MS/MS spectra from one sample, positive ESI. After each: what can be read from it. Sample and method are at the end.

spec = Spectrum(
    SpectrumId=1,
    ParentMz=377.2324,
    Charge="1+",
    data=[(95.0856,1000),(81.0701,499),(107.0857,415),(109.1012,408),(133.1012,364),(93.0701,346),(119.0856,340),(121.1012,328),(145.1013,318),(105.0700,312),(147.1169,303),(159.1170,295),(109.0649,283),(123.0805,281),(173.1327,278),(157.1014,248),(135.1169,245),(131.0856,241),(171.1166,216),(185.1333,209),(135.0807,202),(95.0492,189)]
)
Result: Composition C22H33O5+; not identified further. Estimated probability 1.00. RT = 10.3 min.
Peaks: m/z 81.0701 C6H9+; m/z 93.0701 C7H9+; m/z 95.0492 C6H7O+; m/z 95.0856 C7H11+; m/z 105.0700 C8H9+; m/z 107.0857 C8H11+; m/z 109.0649 C7H9O+; m/z 109.1012 C8H13+; m/z 119.0856 C9H11+; m/z 121.1012 C9H13+; m/z 123.0805 C8H11O+; m/z 131.0856 C10H11+; m/z 135.0807 C9H11O+; m/z 135.1169 C10H15+; m/z 147.1169 C11H15+; m/z 157.1014 C12H13+; m/z 159.1170 C12H15+; m/z 171.1166 C13H15+; m/z 173.1327 C13H17+; m/z 185.1333 C14H17+

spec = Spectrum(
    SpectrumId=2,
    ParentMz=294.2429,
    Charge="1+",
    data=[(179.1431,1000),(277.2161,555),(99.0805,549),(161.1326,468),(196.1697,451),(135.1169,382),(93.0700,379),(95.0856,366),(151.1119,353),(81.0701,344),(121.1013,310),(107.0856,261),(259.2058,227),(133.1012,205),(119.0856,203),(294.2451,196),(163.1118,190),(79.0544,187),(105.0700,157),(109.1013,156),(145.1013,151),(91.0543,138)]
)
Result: Composition C18H32NO2+; not identified further. Estimated probability 0.99. RT = 10.0 min.
Peaks: m/z 79.0544 C6H7+; m/z 81.0701 C6H9+; m/z 91.0543 C7H7+; m/z 93.0700 C7H9+; m/z 95.0856 C7H11+; m/z 99.0805 C6H11O+; m/z 105.0700 C8H9+; m/z 107.0856 C8H11+; m/z 109.1013 C8H13+; m/z 119.0856 C9H11+; m/z 121.1013 C9H13+; m/z 135.1169 C10H15+; m/z 151.1119 C10H15O+; m/z 161.1326 C12H17+; m/z 163.1118 C11H15O+; m/z 179.1431 C12H19O+; m/z 196.1697 C12H22NO+; m/z 259.2058 C18H27O+; m/z 277.2161 C18H29O2+; m/z 294.2451 C18H32NO2+ precursor

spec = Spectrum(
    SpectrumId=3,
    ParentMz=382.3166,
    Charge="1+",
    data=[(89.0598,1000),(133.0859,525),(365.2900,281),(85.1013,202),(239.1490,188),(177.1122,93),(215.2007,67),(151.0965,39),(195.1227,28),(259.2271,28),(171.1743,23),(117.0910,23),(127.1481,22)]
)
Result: Ion C19H44NO6+, likely [M+NH4]+ of C19H40O6; structure open. Likely class: Organooxygen compounds. Estimated probability 1.00. RT = 10.1 min.
Candidates for C19H40O6 [M+NH4]+, with the chance of each: 3,6,9,12,15-Pentaoxatetracosan-1-ol, CCCCCCCCCOCCOCCOCCOCCOCCO 30%; CC(C)CCCCCCOCCOCCOCCOCCOCCO 5%; CCCCCC(C)CCOCCOCCOCCOCCOCCO 3%; not listed 62%
Peaks: m/z 85.1013 C6H13+; m/z 89.0598 C4H9O2+; m/z 177.1122 C8H17O4+; m/z 239.1490 C10H23O6+; m/z 365.2900 C19H41O6+

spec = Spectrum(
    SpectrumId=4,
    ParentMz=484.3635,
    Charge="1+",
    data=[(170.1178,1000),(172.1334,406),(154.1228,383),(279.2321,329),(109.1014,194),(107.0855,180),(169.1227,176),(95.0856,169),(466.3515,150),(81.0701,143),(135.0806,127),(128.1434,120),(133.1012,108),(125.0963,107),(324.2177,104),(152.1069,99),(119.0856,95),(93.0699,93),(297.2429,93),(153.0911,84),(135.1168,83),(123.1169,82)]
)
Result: Ion C27H50NO6+, likely [M+H]+ of C27H49NO6; structure open. Estimated probability 0.86. RT = 10.0 min.
Peaks: m/z 81.0701 C6H9+; m/z 93.0699 C7H9+; m/z 95.0856 C7H11+; m/z 107.0855 C8H11+; m/z 109.1014 C8H13+; m/z 119.0856 C9H11+; m/z 123.1169 C9H15+; m/z 125.0963 C8H13O+; m/z 128.1434 C8H18N+; m/z 135.0806 C9H11O+; m/z 135.1168 C10H15+; m/z 152.1069 C9H14NO+; m/z 153.0911 C9H13O2+; m/z 154.1228 C9H16NO+; m/z 169.1227 C10H17O2+; m/z 170.1178 C9H16NO2+; m/z 172.1334 C9H18NO2+; m/z 279.2321 C18H31O2+; m/z 297.2429 C18H33O3+; m/z 324.2177 C18H30NO4+

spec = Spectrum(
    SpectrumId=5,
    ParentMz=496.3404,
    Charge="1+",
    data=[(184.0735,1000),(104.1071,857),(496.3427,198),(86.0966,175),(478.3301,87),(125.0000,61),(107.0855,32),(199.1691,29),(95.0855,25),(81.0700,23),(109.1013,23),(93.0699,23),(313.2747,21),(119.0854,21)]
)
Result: Lipid: LPC 16:0 (C24H50NO7P, [M+H]+). Branching and the place of the chain on the backbone are not determined. RT = 10.3 min.
Peaks: m/z 86.0966 C5H12N+; m/z 104.1071 C5H14NO+; m/z 125.0000 C2H6O4P+; m/z 184.0735 C5H15NO4P+; m/z 478.3301 C24H49NO6P+; m/z 496.3427 C24H51NO7P+ precursor

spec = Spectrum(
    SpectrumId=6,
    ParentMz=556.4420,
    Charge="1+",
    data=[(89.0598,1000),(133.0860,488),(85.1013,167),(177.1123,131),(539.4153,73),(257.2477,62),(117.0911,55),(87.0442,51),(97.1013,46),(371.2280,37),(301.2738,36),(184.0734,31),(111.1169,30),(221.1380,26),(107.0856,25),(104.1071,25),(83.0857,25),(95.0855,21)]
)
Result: Composition C28H62NO9+; not identified further. Likely class: Organooxygen compounds. Estimated probability 1.00. RT = 10.0 min.
Peaks: m/z 85.1013 C6H13+; m/z 87.0442 C4H7O2+; m/z 89.0598 C4H9O2+; m/z 97.1013 C7H13+; m/z 117.0911 C6H13O2+; m/z 177.1123 C8H17O4+; m/z 257.2477 C16H33O2+; m/z 539.4153 C28H59O9+

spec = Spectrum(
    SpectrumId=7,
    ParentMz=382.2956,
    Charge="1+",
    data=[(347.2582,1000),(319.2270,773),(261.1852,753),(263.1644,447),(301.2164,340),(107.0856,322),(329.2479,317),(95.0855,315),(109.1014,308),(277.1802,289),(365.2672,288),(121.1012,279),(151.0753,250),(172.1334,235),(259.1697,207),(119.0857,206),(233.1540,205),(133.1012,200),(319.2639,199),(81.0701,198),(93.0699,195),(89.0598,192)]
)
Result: Composition C22H40NO4+; not identified further. Estimated probability 0.98. RT = 10.0 min.
Peaks: m/z 81.0701 C6H9+; m/z 93.0699 C7H9+; m/z 95.0855 C7H11+; m/z 107.0856 C8H11+; m/z 109.1014 C8H13+; m/z 119.0857 C9H11+; m/z 121.1012 C9H13+; m/z 151.0753 C9H11O2+; m/z 172.1334 C9H18NO2+; m/z 301.2164 C20H29O2+; m/z 319.2270 C20H31O3+; m/z 319.2639 C21H35O2+; m/z 329.2479 C22H33O2+; m/z 347.2582 C22H35O3+

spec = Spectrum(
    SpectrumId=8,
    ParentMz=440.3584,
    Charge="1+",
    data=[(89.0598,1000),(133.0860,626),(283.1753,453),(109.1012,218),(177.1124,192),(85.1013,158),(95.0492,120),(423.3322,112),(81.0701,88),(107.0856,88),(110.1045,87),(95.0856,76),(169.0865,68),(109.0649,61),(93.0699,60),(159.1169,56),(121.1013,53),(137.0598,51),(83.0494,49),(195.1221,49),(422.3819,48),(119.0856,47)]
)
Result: Ion C22H50NO7+, likely [M+NH4]+ of C22H46O7; structure open. Likely class: Organooxygen compounds. Estimated probability 0.96. RT = 10.4 min.
Candidates for C22H46O7 [M+NH4]+, with the chance of each: CCCCCCCCCCOCCOCCOCCOCCOCCOCCO 44%; CC(C)CCCCCCCOCCOCCOCCOCCOCCOCCO 5%; not listed 51%
Peaks: m/z 81.0701 C6H9+; m/z 83.0494 C5H7O+; m/z 85.1013 C6H13+; m/z 89.0598 C4H9O2+; m/z 93.0699 C7H9+; m/z 95.0492 C6H7O+; m/z 95.0856 C7H11+; m/z 107.0856 C8H11+; m/z 109.0649 C7H9O+; m/z 109.1012 C8H13+; m/z 119.0856 C9H11+; m/z 121.1013 C9H13+; m/z 137.0598 C8H9O2+; m/z 159.1169 C12H15+; m/z 169.0865 C9H13O3+; m/z 177.1124 C8H17O4+; m/z 195.1221 C8H19O5+; m/z 283.1753 C12H27O7+; m/z 423.3322 C22H47O7+

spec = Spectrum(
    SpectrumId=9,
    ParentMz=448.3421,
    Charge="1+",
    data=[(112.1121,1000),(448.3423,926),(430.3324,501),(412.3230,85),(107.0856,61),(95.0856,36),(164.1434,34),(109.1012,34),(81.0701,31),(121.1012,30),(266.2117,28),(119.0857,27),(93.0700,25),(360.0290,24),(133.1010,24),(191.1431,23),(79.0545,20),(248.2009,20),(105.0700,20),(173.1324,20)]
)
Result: Composition C27H46NO4+; not identified further. Likely class: Steroids and steroid derivatives. Estimated probability 1.00. RT = 10.4 min.
Peaks: m/z 107.0856 C8H11+; m/z 112.1121 C7H14N+; m/z 430.3324 C27H44NO3+; m/z 448.3423 C27H46NO4+ precursor

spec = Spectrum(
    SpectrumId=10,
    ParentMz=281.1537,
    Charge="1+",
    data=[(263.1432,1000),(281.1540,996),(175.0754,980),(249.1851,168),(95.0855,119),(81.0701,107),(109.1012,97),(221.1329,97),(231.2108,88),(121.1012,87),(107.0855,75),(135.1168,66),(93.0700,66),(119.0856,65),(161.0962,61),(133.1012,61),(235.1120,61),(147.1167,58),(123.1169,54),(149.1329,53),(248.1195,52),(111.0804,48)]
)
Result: Composition C19H21O2+; not identified further. Estimated probability 0.99. RT = 10.4 min.
Peaks: m/z 81.0701 C6H9+; m/z 93.0700 C7H9+; m/z 95.0855 C7H11+; m/z 107.0855 C8H11+; m/z 109.1012 C8H13+; m/z 111.0804 C7H11O+; m/z 119.0856 C9H11+; m/z 121.1012 C9H13+; m/z 123.1169 C9H15+; m/z 135.1168 C10H15+; m/z 147.1167 C11H15+; m/z 149.1329 C11H17+; m/z 161.0962 C11H13O+; m/z 175.0754 C11H11O2+; m/z 221.1329 C17H17+; m/z 235.1120 C17H15O+; m/z 263.1432 C19H19O+; m/z 281.1540 C19H21O2+ precursor

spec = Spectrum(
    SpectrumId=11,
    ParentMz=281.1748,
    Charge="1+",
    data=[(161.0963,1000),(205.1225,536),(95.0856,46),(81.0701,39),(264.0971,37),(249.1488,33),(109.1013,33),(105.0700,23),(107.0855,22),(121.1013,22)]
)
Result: Ion C16H25O4+, likely [M+H]+ of C16H24O4; structure open. Estimated probability 1.00. RT = 10.2 min.
Candidates for C16H24O4 [M+H]+, with the chance of each: COCCOCCOC(=O)c1ccc(C(C)(C)C)cc1 (in silico) 18%; not listed 82%
Peaks: m/z 95.0856 C7H11+; m/z 161.0963 C11H13O+; m/z 205.1225 C13H17O2+

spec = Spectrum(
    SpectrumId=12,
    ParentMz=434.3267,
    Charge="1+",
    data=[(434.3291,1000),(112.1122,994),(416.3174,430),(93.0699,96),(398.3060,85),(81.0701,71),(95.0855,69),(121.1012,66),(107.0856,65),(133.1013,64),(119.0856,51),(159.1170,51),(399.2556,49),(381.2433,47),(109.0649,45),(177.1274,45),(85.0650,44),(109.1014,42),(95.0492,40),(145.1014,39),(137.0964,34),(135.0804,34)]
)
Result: Composition C26H44NO4+; not identified further. Estimated probability 1.00. RT = 10.2 min.
Peaks: m/z 81.0701 C6H9+; m/z 85.0650 C5H9O+; m/z 93.0699 C7H9+; m/z 95.0492 C6H7O+; m/z 95.0855 C7H11+; m/z 107.0856 C8H11+; m/z 109.0649 C7H9O+; m/z 109.1014 C8H13+; m/z 112.1122 C7H14N+; m/z 119.0856 C9H11+; m/z 121.1012 C9H13+; m/z 159.1170 C12H15+; m/z 177.1274 C12H17O+; m/z 398.3060 C26H40NO2+; m/z 416.3174 C26H42NO3+; m/z 434.3291 C26H44NO4+ precursor

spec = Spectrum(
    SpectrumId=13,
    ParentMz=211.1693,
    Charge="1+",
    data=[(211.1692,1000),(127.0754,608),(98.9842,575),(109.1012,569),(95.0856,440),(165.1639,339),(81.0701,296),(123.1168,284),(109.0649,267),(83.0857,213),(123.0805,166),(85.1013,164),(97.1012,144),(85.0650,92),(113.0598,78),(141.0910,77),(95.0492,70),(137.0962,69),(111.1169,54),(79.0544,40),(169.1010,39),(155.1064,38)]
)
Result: Ion C13H23O2+, likely [M+H]+ of C13H22O2; structure open. Estimated probability 0.97. RT = 10.3 min.
Peaks: m/z 79.0544 C6H7+; m/z 81.0701 C6H9+; m/z 83.0857 C6H11+; m/z 85.0650 C5H9O+; m/z 85.1013 C6H13+; m/z 95.0492 C6H7O+; m/z 95.0856 C7H11+; m/z 97.1012 C7H13+; m/z 109.0649 C7H9O+; m/z 109.1012 C8H13+; m/z 111.1169 C8H15+; m/z 113.0598 C6H9O2+; m/z 123.0805 C8H11O+; m/z 123.1168 C9H15+; m/z 127.0754 C7H11O2+; m/z 137.0962 C9H13O+; m/z 141.0910 C8H13O2+; m/z 155.1064 C9H15O2+; m/z 165.1639 C12H21+; m/z 211.1692 C13H23O2+ precursor

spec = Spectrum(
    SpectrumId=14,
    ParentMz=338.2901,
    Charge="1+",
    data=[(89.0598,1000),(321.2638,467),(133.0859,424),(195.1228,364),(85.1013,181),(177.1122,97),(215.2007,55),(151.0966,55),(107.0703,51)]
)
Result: Ion C17H40NO5+, likely [M+NH4]+ of C17H36O5; structure open. Likely class: Organooxygen compounds. Estimated probability 1.00. RT = 10.1 min.
Candidates for C17H36O5 [M+NH4]+, with the chance of each: 2-[2-[2-(2-nonoxyethoxy)ethoxy]ethoxy]ethanol, CCCCCCCCCOCCOCCOCCOCCO 34%; 2-[2-[2-[2-(7-methyloctoxy)ethoxy]ethoxy]ethoxy]ethanol, CC(C)CCCCCCOCCOCCOCCOCCO 6%; not listed 60%
Peaks: m/z 85.1013 C6H13+; m/z 107.0703 C4H11O3+; m/z 151.0966 C6H15O4+; m/z 195.1228 C8H19O5+; m/z 321.2638 C17H37O5+

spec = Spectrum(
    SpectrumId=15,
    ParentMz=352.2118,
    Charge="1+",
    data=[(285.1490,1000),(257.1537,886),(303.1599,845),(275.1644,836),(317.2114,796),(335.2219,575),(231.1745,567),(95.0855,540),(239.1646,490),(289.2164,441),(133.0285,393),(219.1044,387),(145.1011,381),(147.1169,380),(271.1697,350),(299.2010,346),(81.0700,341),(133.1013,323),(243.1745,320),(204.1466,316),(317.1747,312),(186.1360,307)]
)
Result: Composition C19H30NO5+; not identified further. Estimated probability 1.00. RT = 10.0 min.
Peaks: m/z 81.0700 C6H9+; m/z 95.0855 C7H11+; m/z 133.0285 C8H5O2+; m/z 147.1169 C11H15+; m/z 219.1044 C16H13N+•; m/z 231.1745 C16H23O+; m/z 239.1646 C14H23O3+; m/z 243.1745 C17H23O+; m/z 257.1537 C17H21O2+; m/z 271.1697 C18H23O2+; m/z 275.1644 C17H23O3+; m/z 285.1490 C18H21O3+; m/z 303.1599 C18H23O4+; m/z 317.1747 C19H25O4+

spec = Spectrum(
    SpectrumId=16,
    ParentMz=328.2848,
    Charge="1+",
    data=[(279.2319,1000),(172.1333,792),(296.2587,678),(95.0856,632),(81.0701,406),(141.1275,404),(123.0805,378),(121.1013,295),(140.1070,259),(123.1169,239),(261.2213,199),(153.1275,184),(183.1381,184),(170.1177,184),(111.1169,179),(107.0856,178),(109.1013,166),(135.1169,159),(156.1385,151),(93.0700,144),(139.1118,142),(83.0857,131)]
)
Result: Composition C19H38NO3+; not identified further. Estimated probability 1.00. RT = 10.3 min.
Peaks: m/z 81.0701 C6H9+; m/z 83.0857 C6H11+; m/z 93.0700 C7H9+; m/z 95.0856 C7H11+; m/z 107.0856 C8H11+; m/z 109.1013 C8H13+; m/z 111.1169 C8H15+; m/z 121.1013 C9H13+; m/z 123.0805 C8H11O+; m/z 123.1169 C9H15+; m/z 135.1169 C10H15+; m/z 139.1118 C9H15O+; m/z 140.1070 C8H14NO+; m/z 141.1275 C9H17O+; m/z 153.1275 C10H17O+; m/z 156.1385 C9H18NO+; m/z 170.1177 C9H16NO2+; m/z 172.1333 C9H18NO2+; m/z 183.1381 C11H19O2+; m/z 261.2213 C18H29O+; m/z 279.2319 C18H31O2+; m/z 296.2587 C18H34NO2+

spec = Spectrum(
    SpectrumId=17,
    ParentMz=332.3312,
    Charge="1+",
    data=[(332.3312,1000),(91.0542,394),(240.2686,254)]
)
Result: Composition C23H42N+; not identified further. Estimated probability 1.00. RT = 10.2 min.
Peaks: m/z 91.0542 C7H7+; m/z 240.2686 C16H34N+; m/z 332.3312 C23H42N+ precursor

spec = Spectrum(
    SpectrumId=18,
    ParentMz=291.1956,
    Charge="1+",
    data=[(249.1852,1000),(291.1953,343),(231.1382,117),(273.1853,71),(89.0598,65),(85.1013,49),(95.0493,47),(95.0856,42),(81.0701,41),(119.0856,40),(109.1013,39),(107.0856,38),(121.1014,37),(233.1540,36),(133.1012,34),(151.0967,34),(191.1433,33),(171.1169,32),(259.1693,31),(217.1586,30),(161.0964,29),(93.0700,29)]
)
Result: Composition C18H27O3+; not identified further. Estimated probability 1.00. RT = 10.2 min.
Peaks: m/z 81.0701 C6H9+; m/z 85.1013 C6H13+; m/z 95.0493 C6H7O+; m/z 95.0856 C7H11+; m/z 119.0856 C9H11+; m/z 231.1382 C15H19O2+; m/z 249.1852 C16H25O2+; m/z 273.1853 C18H25O2+; m/z 291.1953 C18H27O3+ precursor

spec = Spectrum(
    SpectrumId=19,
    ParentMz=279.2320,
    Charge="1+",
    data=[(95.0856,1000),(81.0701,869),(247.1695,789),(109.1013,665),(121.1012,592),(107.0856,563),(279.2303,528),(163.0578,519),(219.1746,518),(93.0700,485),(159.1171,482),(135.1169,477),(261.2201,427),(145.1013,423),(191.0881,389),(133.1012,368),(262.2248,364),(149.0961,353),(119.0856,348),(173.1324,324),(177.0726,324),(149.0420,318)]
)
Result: Composition C18H31O2+; not identified further. Estimated probability 1.00. RT = 10.4 min.
Peaks: m/z 81.0701 C6H9+; m/z 93.0700 C7H9+; m/z 95.0856 C7H11+; m/z 107.0856 C8H11+; m/z 109.1013 C8H13+; m/z 119.0856 C9H11+; m/z 121.1012 C9H13+; m/z 135.1169 C10H15+; m/z 149.0961 C10H13O+; m/z 219.1746 C15H23O+; m/z 279.2303 C18H31O2+ precursor

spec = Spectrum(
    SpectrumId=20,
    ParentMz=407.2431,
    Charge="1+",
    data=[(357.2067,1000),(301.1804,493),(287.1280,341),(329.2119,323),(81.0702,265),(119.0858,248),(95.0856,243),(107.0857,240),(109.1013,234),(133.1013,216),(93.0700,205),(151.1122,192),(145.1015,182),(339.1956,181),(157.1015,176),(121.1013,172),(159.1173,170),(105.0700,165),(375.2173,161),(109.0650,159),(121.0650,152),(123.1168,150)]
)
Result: Ion C23H35O6+, likely [M+H]+ of C23H34O6; structure open. Estimated probability 0.89. RT = 10.0 min.
Peaks: m/z 81.0702 C6H9+; m/z 93.0700 C7H9+; m/z 95.0856 C7H11+; m/z 105.0700 C8H9+; m/z 107.0857 C8H11+; m/z 109.0650 C7H9O+; m/z 109.1013 C8H13+; m/z 119.0858 C9H11+; m/z 121.0650 C8H9O+; m/z 121.1013 C9H13+; m/z 123.1168 C9H15+; m/z 151.1122 C10H15O+; m/z 157.1015 C12H13+; m/z 159.1173 C12H15+; m/z 301.1804 C19H25O3+; m/z 329.2119 C21H29O3+; m/z 339.1956 C22H27O3+; m/z 357.2067 C22H29O4+; m/z 375.2173 C22H31O5+

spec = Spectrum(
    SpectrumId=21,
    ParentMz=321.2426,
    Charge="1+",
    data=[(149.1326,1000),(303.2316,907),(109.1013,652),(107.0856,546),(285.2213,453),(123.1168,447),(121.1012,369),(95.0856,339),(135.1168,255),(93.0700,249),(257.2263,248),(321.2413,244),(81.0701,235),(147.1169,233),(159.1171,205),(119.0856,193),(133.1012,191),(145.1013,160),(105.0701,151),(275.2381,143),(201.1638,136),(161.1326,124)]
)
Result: Ion C20H33O3+, likely [M+H]+ of C20H32O3; structure open. Likely class: Prenol lipids. Estimated probability 0.84. RT = 10.3 min.
Peaks: m/z 81.0701 C6H9+; m/z 93.0700 C7H9+; m/z 95.0856 C7H11+; m/z 105.0701 C8H9+; m/z 107.0856 C8H11+; m/z 109.1013 C8H13+; m/z 119.0856 C9H11+; m/z 121.1012 C9H13+; m/z 123.1168 C9H15+; m/z 135.1168 C10H15+; m/z 147.1169 C11H15+; m/z 149.1326 C11H17+; m/z 159.1171 C12H15+; m/z 161.1326 C12H17+; m/z 201.1638 C15H21+; m/z 257.2263 C19H29+; m/z 275.2381 C19H31O+; m/z 285.2213 C20H29O+; m/z 303.2316 C20H31O2+; m/z 321.2413 C20H33O3+ precursor

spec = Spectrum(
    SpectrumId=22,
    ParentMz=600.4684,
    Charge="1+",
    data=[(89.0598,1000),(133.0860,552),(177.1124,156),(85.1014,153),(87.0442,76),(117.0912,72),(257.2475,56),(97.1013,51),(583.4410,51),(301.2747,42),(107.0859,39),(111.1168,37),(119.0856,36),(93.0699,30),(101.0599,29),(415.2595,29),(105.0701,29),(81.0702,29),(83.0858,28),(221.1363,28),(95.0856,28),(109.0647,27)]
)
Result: Formula C30H62O10, ion [M+NH4]+. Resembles Polidocanol (CCCCCCCCCCCCOCCOCCOCCOCCOCCOCCOCCOCCOCCO) but not peak for peak; possibly an isomer. Chain isomers are possible. Class: Organic oxygen compounds > Organooxygen compounds. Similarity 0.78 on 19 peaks. RT = 10.1 min.
Peaks: m/z 83.0858 C6H11+; m/z 85.1014 C6H13+; m/z 87.0442 C4H7O2+; m/z 89.0598 C4H9O2+; m/z 97.1013 C7H13+; m/z 111.1168 C8H15+; m/z 117.0912 C6H13O2+; m/z 177.1124 C8H17O4+; m/z 257.2475 C16H33O2+; m/z 301.2747 C18H37O3+; m/z 583.4410 C30H63O10+

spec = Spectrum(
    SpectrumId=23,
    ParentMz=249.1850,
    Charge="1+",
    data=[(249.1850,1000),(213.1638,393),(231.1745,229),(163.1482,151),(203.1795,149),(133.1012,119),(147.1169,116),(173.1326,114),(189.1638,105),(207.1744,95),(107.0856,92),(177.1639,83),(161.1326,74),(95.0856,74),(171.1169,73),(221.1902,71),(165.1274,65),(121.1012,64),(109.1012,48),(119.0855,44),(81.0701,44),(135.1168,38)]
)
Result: Composition C16H25O2+; not identified further. Estimated probability 1.00. RT = 10.0 min.
Peaks: m/z 81.0701 C6H9+; m/z 95.0856 C7H11+; m/z 107.0856 C8H11+; m/z 109.1012 C8H13+; m/z 119.0855 C9H11+; m/z 121.1012 C9H13+; m/z 135.1168 C10H15+; m/z 147.1169 C11H15+; m/z 161.1326 C12H17+; m/z 163.1482 C12H19+; m/z 165.1274 C11H17O+; m/z 171.1169 C13H15+; m/z 173.1326 C13H17+; m/z 177.1639 C13H21+; m/z 189.1638 C14H21+; m/z 203.1795 C15H23+; m/z 207.1744 C14H23O+; m/z 213.1638 C16H21+; m/z 221.1902 C15H25O+; m/z 231.1745 C16H23O+; m/z 249.1850 C16H25O2+ precursor

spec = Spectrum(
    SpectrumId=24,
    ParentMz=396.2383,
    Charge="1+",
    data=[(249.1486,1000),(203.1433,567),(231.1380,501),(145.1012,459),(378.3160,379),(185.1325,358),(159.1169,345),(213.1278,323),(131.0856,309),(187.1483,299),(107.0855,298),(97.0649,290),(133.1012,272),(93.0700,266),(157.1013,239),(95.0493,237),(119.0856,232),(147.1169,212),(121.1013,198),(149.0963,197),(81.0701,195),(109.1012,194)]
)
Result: Ion C21H34NO6+, likely [M+NH4]+ of C21H30O6; structure open. Estimated probability 0.97. RT = 10.0 min.
Peaks: m/z 81.0701 C6H9+; m/z 93.0700 C7H9+; m/z 95.0493 C6H7O+; m/z 97.0649 C6H9O+; m/z 107.0855 C8H11+; m/z 109.1012 C8H13+; m/z 119.0856 C9H11+; m/z 121.1013 C9H13+; m/z 131.0856 C10H11+; m/z 147.1169 C11H15+; m/z 149.0963 C10H13O+; m/z 157.1013 C12H13+; m/z 159.1169 C12H15+; m/z 185.1325 C14H17+; m/z 187.1483 C14H19+; m/z 203.1433 C14H19O+; m/z 213.1278 C15H17O+; m/z 231.1380 C15H19O2+; m/z 249.1486 C15H21O3+

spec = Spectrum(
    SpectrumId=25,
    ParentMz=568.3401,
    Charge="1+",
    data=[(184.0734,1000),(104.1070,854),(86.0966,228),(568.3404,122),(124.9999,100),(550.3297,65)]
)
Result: lysophosphatidylcholine; LPC 22:6; C30H50NO7P; [M+H]+. RT = 10.1 min.
Peaks: m/z 86.0966 C5H12N+; m/z 104.1070 C5H14NO+; m/z 124.9999 C2H6O4P+; m/z 184.0734 C5H15NO4P+; m/z 550.3297 C30H49NO6P+; m/z 568.3404 C30H51NO7P+ precursor

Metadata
Source given for the study: environmental samples
MS platform: Q Exactive
Study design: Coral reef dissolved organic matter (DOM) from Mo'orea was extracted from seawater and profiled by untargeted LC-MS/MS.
Setting: coral reef, Mo'orea
Method: Q Exactive LC-MS/MS, PPL extract
Material: seawater DOM (PPL extract)
Dataset: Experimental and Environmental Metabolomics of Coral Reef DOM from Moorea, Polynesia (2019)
